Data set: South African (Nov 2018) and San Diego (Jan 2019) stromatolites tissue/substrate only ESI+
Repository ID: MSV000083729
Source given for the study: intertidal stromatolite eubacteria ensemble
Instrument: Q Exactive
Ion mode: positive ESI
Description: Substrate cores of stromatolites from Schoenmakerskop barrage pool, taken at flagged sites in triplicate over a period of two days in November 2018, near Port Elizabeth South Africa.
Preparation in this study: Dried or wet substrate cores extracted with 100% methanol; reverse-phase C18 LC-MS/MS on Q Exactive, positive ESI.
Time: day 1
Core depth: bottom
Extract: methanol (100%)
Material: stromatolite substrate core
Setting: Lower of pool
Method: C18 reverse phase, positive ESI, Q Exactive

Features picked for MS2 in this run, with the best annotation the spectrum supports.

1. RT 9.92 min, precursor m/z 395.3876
{"peak_list": {"81.0700": [883, "C6H9+"], "83.0857": [479, "C6H11+"], "85.1012": [141, "C6H13+"], "93.0701": [94, "C7H9+"], "95.0856": [1000, "C7H11+"], "97.1012": [566, "C7H13+"], "107.0854": [169, "C8H11+"], "109.1011": [517, "C8H13+"], "111.1169": [200, "C8H15+"], "121.1012": [205, "C9H13+"], "123.1167": [379, "C9H15+"], "135.1169": [381, "C10H15+"], "137.1321": [150, "C10H17+"], "149.1323": [299, "C11H17+"], "151.1484": [115, "C11H19+"], "163.1485": [162, "C12H19+"], "359.3661": [269, "C26H47+ (loss of 2 H2O)"], "377.3784": [121, "C26H49O+ (loss of H2O)"]}}
Interpretation: Composition C26H51O2+; not identified further. Estimated probability 1.00.

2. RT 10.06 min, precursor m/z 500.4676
{"peak_list": {"81.0701": [869, "C6H9+"], "83.0857": [606, "C6H11+"], "89.0597": 263, "93.0699": [199, "C7H9+"], "95.0855": [1000, "C7H11+"], "97.1011": [593, "C7H13+"], "107.0854": [166, "C8H11+"], "109.1012": [638, "C8H13+"], "111.1167": [280, "C8H15+"], "121.1011": [355, "C9H13+"], "123.1167": [441, "C9H15+"], "135.1167": [465, "C10H15+"], "137.1326": [221, "C10H17+"], "149.1323": [347, "C11H17+"], "359.3675": 618, "377.3770": 496, "433.4049": [158, "C29H53O2+ (loss of CH9NO2)"], "465.4315": [298, "C30H57O3+ (loss of H2O + NH3)"]}}
Interpretation: Likely formula C30H58O4 ([M+NH4]+, ion C30H62NO4+). Class: Glycerolipids. Estimated probability 0.99.

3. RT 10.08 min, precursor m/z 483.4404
{"peak_list": {"81.0700": [962, "C6H9+"], "83.0856": [609, "C6H11+"], "85.1012": [141, "C6H13+"], "89.0597": 207, "93.0698": [198, "C7H9+"], "95.0854": [1000, "C7H11+"], "97.1011": [627, "C7H13+"], "107.0854": [205, "C8H11+"], "109.1011": [695, "C8H13+"], "111.1167": [277, "C8H15+"], "121.1010": [248, "C9H13+"], "123.1166": [351, "C9H15+"], "135.1167": [495, "C10H15+"], "137.1323": [176, "C10H17+"], "149.1324": [366, "C11H17+"], "163.1480": [152, "C12H19+"], "359.3669": 448, "377.3774": [312, "C26H49O+ (loss of C4H10O3)"]}}
Interpretation: Likely formula C30H58O4 ([M+H]+, ion C30H59O4+). Class: Glycerolipids. Estimated probability 0.87.

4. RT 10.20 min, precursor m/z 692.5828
{"peak_list": {"285.2418": [46, "C17H33O3+"], "392.3497": 25, "605.5112": [1000, "C38H69O5+ (loss of C4H9NO)"], "618.5433": [417, "C39H72NO4+ (loss of C3H6O2)"], "692.5812": [519, "C42H78NO6+ (precursor)"]}}
Interpretation: The ion is best explained as C42H78NO6+.

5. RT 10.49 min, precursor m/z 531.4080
{"peak_list": {"77.0058": [64, "C2H5OS+"], "81.0699": [69, "C6H9+"], "83.0857": [74, "C6H11+"], "85.1012": [118, "C6H13+"], "89.0598": 70, "95.0856": [80, "C7H11+"], "96.0888": 22, "97.1012": [124, "C7H13+"], "103.0754": 35, "105.0005": [1000, "C3H5O2S+"], "109.1011": [40, "C8H13+"], "111.1170": [72, "C8H15+"], "121.0860": [57, "C5H13O3+"], "123.0109": [67, "C3H7O3S+"], "273.1882": 29, "345.2099": [65, "C18H33O4S+ (loss of C12H26O)"], "358.3549": 39, "376.3646": 64}}
Interpretation: Likely formula C30H58O5S ([M+H]+, ion C30H59O5S+). Class: Carboxylic acids and derivatives. Estimated probability 0.91.
Possible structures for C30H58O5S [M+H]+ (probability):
Didodecyl 3,3'-sulphinylbispropionate, CCCCCCCCCCCCOC(=O)CC[S+]([O-])CCC(=O)OCCCCCCCCCCCC, p=30%
CCCCCCCCCCCCOC(=O)CCSCCC(=O)OCCCCCCC(O)CCCCC, p=4%
CCCCCCCCCCCCOC(=O)CCSCC(O)C(=O)OCCCCCCCCCCCC, p=3%
CCCCCCCCCCCCOC(=O)CCSCCC(=O)OCCCCCCCCCCCCO (in silico), p=3%
not listed, p=60%

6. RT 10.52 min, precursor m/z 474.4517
{"peak_list": {"81.0701": [519, "C6H9+"], "83.0855": [433, "C6H11+"], "85.1013": [152, "C6H13+"], "89.0597": 1000, "95.0856": [770, "C7H11+"], "97.1012": [594, "C7H13+"], "103.0754": [382, "C5H11O2+"], "109.1012": [609, "C8H13+"], "111.1167": [301, "C8H15+"], "121.0859": [745, "C5H13O3+"], "123.1167": [215, "C9H15+"], "125.1324": [133, "C9H17+"], "137.1325": [155, "C10H17+"], "151.1480": [95, "C11H19+"], "153.1636": [64, "C11H21+"], "319.3361": 83, "335.3272": 68, "337.3456": 148}}
Interpretation: Likely formula C28H56O4 ([M+NH4]+, ion C28H60NO4+). Estimated probability 0.98.

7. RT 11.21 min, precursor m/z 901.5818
{"peak_list": {"200.8901": 32, "293.7409": 31, "400.7527": 30, "410.7057": 32, "475.2133": 34, "476.7253": 35, "485.2335": 100, "503.2437": 67, "515.2415": 205, "531.2385": [524, "C33H31N4O3+"], "559.2339": [300, "C34H31N4O4+"], "563.2647": [384, "C34H35N4O4+"], "591.2598": [1000, "C35H35N4O5+"], "622.2782": 49, "623.2857": [276, "C36H39N4O6+"], "736.0726": 38, "749.7029": 33, "901.5726": 72}}
Interpretation: Likely formula C56H76N4O6 ([M+H]+, ion C56H77N4O6+). Class: Tetrapyrroles and derivatives. Estimated probability 0.92.

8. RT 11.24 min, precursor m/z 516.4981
{"peak_list": {"81.0700": [611, "C6H9+"], "83.0856": [724, "C6H11+"], "85.1013": [121, "C6H13+"], "89.0598": 583, "95.0855": [1000, "C7H11+"], "97.1013": [528, "C7H13+"], "103.0755": [327, "C5H11O2+"], "109.1012": [769, "C8H13+"], "111.1167": [332, "C8H15+"], "121.0859": [771, "C5H13O3+"], "123.1167": [310, "C9H15+"], "125.1323": [136, "C9H17+"], "137.1322": [195, "C10H17+"], "151.1480": [111, "C11H19+"], "165.1639": [89, "C12H21+"], "361.3837": 266, "379.3939": 490, "499.4724": [151, "C31H63O4+ (loss of NH3)"]}}
Interpretation: Likely formula C31H62O4 ([M+NH4]+, ion C31H66NO4+). Estimated probability 0.96.

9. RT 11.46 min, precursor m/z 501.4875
{"peak_list": {"81.0702": [99, "C6H9+"], "83.0856": [229, "C6H11+"], "85.1013": [120, "C6H13+"], "89.0598": 1000, "91.8631": 41, "95.0856": [97, "C7H11+"], "97.1011": [392, "C7H13+"], "102.0906": 33, "103.0755": [336, "C5H11O2+"], "109.1013": [86, "C8H13+"], "111.1168": [110, "C8H15+"], "121.0860": [518, "C5H13O3+"], "123.1169": [40, "C9H15+"], "125.1324": [85, "C9H17+"], "254.2497": 45, "401.4149": [56, "C29H53+ (loss of C2H12O4)"], "466.0656": 41}}
Interpretation: Composition C31H65O4+; not identified further. Estimated probability 0.96.
